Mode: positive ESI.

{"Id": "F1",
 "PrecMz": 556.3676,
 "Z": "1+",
 "peakList": {"86.0961": [10, "C5H12N+"], "126.0187": [6, "C5H4NO3+"], "129.1077": 7, "132.0991": 7, "136.0776": 5, "183.1489": [9, "C10H19N2O+"], "187.1442": [98, "C9H19N2O2+"], "188.1453": 12, "205.0935": 5, "215.1386": [38, "C10H19N2O3+"], "216.1402": 6, "229.1539": [100, "C11H21N2O3+"], "230.1584": 12, "337.2485": [7, "C19H33N2O3+"], "342.2351": [7, "C12H32N5O6+"], "355.2600": 8, "536.2328": 9, "554.2428": 14}}
Call: C27H50N5O7+; most likely C27H49N5O7 as [M+H]+. No structure assigned. Likely class: Polypeptides. tR 4.2 min.

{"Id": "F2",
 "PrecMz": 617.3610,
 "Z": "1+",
 "peakList": {"129.0653": [6, "C5H9N2O2+"], "169.1327": [8, "C9H17N2O+"], "196.1415": [19, "C8H16N6+•"], "197.1270": [25, "C10H17N2O2+"], "214.1524": 61, "215.1540": 10, "224.1352": [18, "C6H18N5O4+"], "225.1195": [7, "C6H17N4O5+"], "242.1473": [50, "C9H18N6O2+•"], "243.1515": 12, "263.1358": 100, "264.1393": 18, "337.2130": 7, "338.2048": 9, "355.2290": [22, "C12H31N6O6+"], "356.2332": 8, "376.2180": [7, "C15H30N5O6+"], "540.0077": 7}}
Call: C31H49N6O7+; most likely C31H48N6O7 as [M+H]+. No structure assigned. tR 4.5 min.

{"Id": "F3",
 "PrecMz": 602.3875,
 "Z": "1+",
 "peakList": {"86.0949": 9, "120.0802": 3, "159.0863": 2, "166.0841": 4, "183.1462": 4, "199.1789": [41, "C11H23N2O+"], "200.1838": 4, "211.1449": 6, "227.1736": [37, "C12H23N2O2+"], "228.1749": 6, "229.1608": 2, "233.1609": 3, "263.1376": [100, "C14H19N2O3+"], "264.1413": 14, "265.1443": 4, "340.2579": 4, "376.2153": 4, "377.2150": 2}}
Call: C32H52N5O6+; most likely C32H51N5O6 as [M+H]+. No structure assigned. Likely class: Polypeptides. tR 4.7 min.
Candidates for C32H51N5O6 [M+H]+, with the chance of each: CCC(C)C(N)C(=O)NC(C(=O)NC(C(=O)N1CCCC1C(=O)NC(Cc1ccccc1)C(=O)O)C(C)CC)C(C)CC (in silico) 0.11; other 0.89

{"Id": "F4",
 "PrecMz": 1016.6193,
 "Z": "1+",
 "peakList": {"464.2826": 100, "465.2848": 20, "466.2865": 11, "480.2850": 9, "482.2923": 72, "483.2963": 25, "498.2823": 12, "500.3034": 65, "501.3038": 18, "516.2935": 14, "517.3271": 31, "518.3315": 7, "522.2849": 26, "523.2874": 6, "999.6005": [42, "C52H91N2O12S2+ (loss of NH3)"], "1000.6041": [24, "C52H92N2O12S2+•"], "1001.6040": 7, "1002.6606": 7}}
Call: Composition C52H94N3O12S2+; not identified further. This ion alone may not settle the call. tR 5.0 min.

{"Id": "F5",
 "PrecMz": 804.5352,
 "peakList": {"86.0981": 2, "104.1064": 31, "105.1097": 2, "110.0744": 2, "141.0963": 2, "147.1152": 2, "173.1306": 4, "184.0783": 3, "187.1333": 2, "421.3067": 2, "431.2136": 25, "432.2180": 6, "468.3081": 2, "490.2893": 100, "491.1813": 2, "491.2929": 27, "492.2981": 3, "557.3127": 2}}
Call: Unknown. tR 6.1 min.

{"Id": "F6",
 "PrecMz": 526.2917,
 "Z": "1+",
 "peakList": {"91.0544": [17, "C7H7+"], "93.0697": [12, "C7H9+"], "95.0847": [8, "C7H11+"], "105.0690": [16, "C8H9+"], "107.0847": [13, "C8H11+"], "117.0677": 9, "119.0852": [15, "C9H11+"], "120.9662": 8, "121.1005": [9, "C9H13+"], "129.0685": [8, "C10H9+"], "131.0841": [21, "C10H11+"], "133.0996": 10, "145.0996": [13, "C11H13+"], "147.1176": 7, "157.1004": [9, "C12H13+"], "159.1154": [9, "C12H15+"], "385.2718": [100, "C25H37O3+ (loss of C2H8NO4P)"], "386.2768": 26}}
Call: Composition C27H45NO7P+; not identified further. Likely class: Glycerophospholipids. tR 6.3 min.

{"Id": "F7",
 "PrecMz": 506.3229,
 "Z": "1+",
 "peakList": {"95.0911": 9, "104.1065": [7, "C5H14NO+"], "109.1039": 7, "124.9993": [6, "C2H6O4P+"], "142.0286": 7, "167.9816": 9, "177.1696": 9, "184.0719": [100, "C5H15NO4P+"], "195.0026": 16, "313.2721": [11, "C19H37O3+ (loss of C6H12NO4P)"], "327.2971": 18, "334.3221": 7, "339.2844": 21, "365.2242": 7, "365.2592": 8, "365.3066": 48, "366.2997": [8, "C22H40NO3+ (loss of C3H9O4P)"], "475.2174": 7}}
Call: Ion formula probably C25H49NO7P+. Likely class: Glycerophospholipids. tR 6.9 min.

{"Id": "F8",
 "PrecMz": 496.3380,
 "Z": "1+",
 "peakList": {"85.1044": 1, "86.0951": 2, "104.1066": [24, "C5H14NO+"], "105.1080": 3, "125.0001": [8, "C2H6O4P+"], "155.0097": 3, "181.0226": 1, "184.0728": [100, "C5H15NO4P+"], "185.0747": 4, "186.0782": 2, "258.1081": 2, "313.2730": [4, "C19H37O3+ (loss of C5H14NO4P)"], "324.3266": [5, "C21H42NO+ (loss of C3H9O6P)"], "326.3340": 1, "341.3025": 2, "355.3189": [25, "C22H43O3+ (loss of C2H8NO4P)"], "356.3236": 9, "496.3397": [2, "C24H51NO7P+ (precursor)"]}}
Call: Composition C24H51NO7P+; not identified further. Likely class: Glycerophospholipids. tR 7.6 min.

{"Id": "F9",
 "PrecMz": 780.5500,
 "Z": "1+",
 "peakList": {"86.0962": 4, "146.9811": 76, "184.0732": [100, "C5H15NO4P+"], "185.0765": 4, "239.2402": 4, "377.2631": 17, "401.2652": 5, "425.2616": 3, "427.2815": 100, "428.2848": 23, "575.5019": [18, "C37H67O4+"], "576.4965": [5, "C36H66NO4+"], "597.4833": 46, "598.4848": 22, "721.4753": [35, "C41H70O8P+ (loss of C3H9N)"], "722.4783": 19, "723.4791": 5, "780.5488": [46, "C44H79NO8P+ (precursor)"]}}
Call: [M+H]+ of PC 36:5, C44H78NO8P. tR 7.9 min.

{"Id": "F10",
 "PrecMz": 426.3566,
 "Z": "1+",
 "peakList": {"85.0278": [100, "C4H5O2+"], "95.0843": [11, "C7H11+"], "109.1012": [7, "C8H13+"], "112.9872": [5, "C4HO4+"], "119.0830": 8, "129.0788": 5, "135.1172": [7, "C10H15+"], "136.1195": 4, "144.1012": [46, "C7H14NO2+"], "145.1048": 6, "161.1337": 5, "187.1447": 5, "189.1336": 6, "212.0869": 5, "221.2280": 6, "247.2378": 6, "248.2448": 5, "426.3553": [17, "C25H48NO4+ (precursor)"]}}
Call: Composition C25H48NO4+; not identified further. Likely class: Fatty Acyls. tR 8.2 min.

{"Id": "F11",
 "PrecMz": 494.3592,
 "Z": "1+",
 "peakList": {"98.9852": 17, "104.1078": 7, "124.9988": [6, "C2H6O4P+"], "166.0671": 5, "173.0231": 3, "184.0332": 5, "184.0724": [100, "C5H15NO4P+"], "184.8885": 3, "185.0774": 8, "322.3054": 6, "322.3448": [74, "C22H44N+ (loss of C3H9O6P)"], "323.3514": 19, "340.3524": 17, "341.3709": 3, "420.3452": 4, "476.3520": 3, "478.3360": 3, "494.3568": [4, "C25H53NO6P+ (precursor)"]}}
Call: C25H53NO6P+; most likely C25H52NO6P as [M+H]+. No structure assigned. Likely class: Glycerophospholipids. tR 8.2 min.

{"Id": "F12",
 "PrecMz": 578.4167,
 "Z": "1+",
 "peakList": {"86.0941": 3, "104.1063": [18, "C5H14NO+"], "105.1093": 4, "109.1007": [6, "C8H13+"], "131.0787": 3, "140.0708": 3, "184.0734": [100, "C5H15NO4P+"], "185.0752": 13, "337.1902": 3, "560.4142": 3, "578.4216": [3, "C30H61NO7P+ (precursor)"]}}
Call: Lipid: LPC 22:1 (C30H60NO7P, [M+H]+). The chain is known only by its carbons and double bonds. tR 8.3 min.

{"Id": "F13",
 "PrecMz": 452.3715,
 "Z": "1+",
 "peakList": {"85.0283": [100, "C4H5O2+"], "95.0851": [12, "C7H11+"], "109.1001": [9, "C8H13+"], "113.0017": 10, "119.0848": [6, "C9H11+"], "121.1025": 6, "123.1131": 7, "133.1028": 6, "144.0706": 6, "144.1012": [10, "C7H14NO2+"], "145.1017": 8, "149.1310": [6, "C11H17+"], "181.1583": [6, "C12H21O+"], "189.1649": 11, "223.2133": 5, "241.1375": 6, "413.2965": 6, "452.3684": [28, "C27H50NO4+ (precursor)"]}}
Call: Composition C27H50NO4+; not identified further. tR 8.6 min.

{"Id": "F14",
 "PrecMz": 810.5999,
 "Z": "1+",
 "peakList": {"117.0889": 9, "118.0933": 5, "175.1375": 6, "176.1413": 5, "184.0372": [5, "C4H11NO5P+"], "184.0721": [100, "C5H15NO4P+"], "185.0771": 11, "233.1753": [10, "C12H25O4+"], "371.2475": 5, "408.1792": 5, "465.3128": [4, "C27H46O4P+"], "563.3952": 5, "599.4586": [5, "C31H68O8P+"], "616.4518": 6, "808.5772": 19}}
Call: Level 3: PC 38:4 | C46H84NO8P | [M+H]+. Sum composition; the individual chains are not resolved. tR 9.7 min.

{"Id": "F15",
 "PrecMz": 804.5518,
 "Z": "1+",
 "peakList": {"117.0933": 7, "147.0003": 5, "148.0034": 10, "149.1317": [5, "C11H17+"], "157.1187": 6, "175.1342": 8, "184.0739": [100, "C12H10NO+"], "337.2691": 8, "386.2754": 6, "446.9236": 5, "500.4462": [6, "C33H58NO2+"], "502.2506": 8, "504.2734": [8, "C24H43NO8P+"], "621.4769": 5, "621.5131": 7, "623.5001": 6, "801.5499": 5, "802.5540": 7}}
Call: Lipid: PC 38:7 (C46H78NO8P, [M+H]+). Only the total of carbons and double bonds is known. tR 9.8 min.

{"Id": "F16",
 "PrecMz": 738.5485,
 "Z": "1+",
 "peakList": {"105.0696": [1, "C8H9+"], "115.0645": 1, "117.0658": 1, "123.1168": [1, "C9H15+"], "137.1302": 1, "164.0061": 1, "164.9174": 2, "175.1332": [3, "C9H19O3+"], "215.1644": [2, "C12H23O3+"], "291.2313": [2, "C19H31O2+"], "313.2707": [4, "C19H37O3+"], "334.9693": 1, "435.2658": 1, "476.2799": [2, "C21H43NNaO9+"], "576.4976": 2, "599.4984": 5, "600.5038": 2, "738.5455": [100, "C40H77NNaO9+ (precursor)"]}}
Call: [M+Na]+ of HexCer 34:1;O3, C40H77NO9. This ion alone may not settle the call. tR 10.3 min.

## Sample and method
Source: Mus musculus
Mass spectrometer: maXis
This injection: health: healthy; material: duodenum; extract: methanol-water (7:3); method: C18 reverse phase, ESI positive, maXis Impact HD; background: antibiotic treated (ampicillin, vancomycin, neomycin, metronidazole); treatment: vehicle gavage
Data set: Antibiotic Mice All Tissue
